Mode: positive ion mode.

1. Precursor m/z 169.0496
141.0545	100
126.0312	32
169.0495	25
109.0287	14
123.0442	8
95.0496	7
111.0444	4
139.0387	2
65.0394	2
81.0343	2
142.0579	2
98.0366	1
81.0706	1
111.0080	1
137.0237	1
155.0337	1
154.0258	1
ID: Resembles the [M+H]+ spectrum of 3,4-Dimethoxybenzaldehyde (COc1ccc(C=O)cc1OC, m/z 167.0703); the precursor differs by +O -CH2. So [M+H]+ of C8H8O4. The scaffold is a hypothesis. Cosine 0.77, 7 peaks. CE 27.5.
Fragment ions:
- 169.0495: precursor
- 141.0545: C7H9O3+
- 126.0312: C6H6O3+•
- 123.0442: C7H7O2+
- 111.0444: C6H7O2+
- 111.0080: C5H3O3+
- 109.0287: C6H5O2+
- 95.0496: C6H7O+
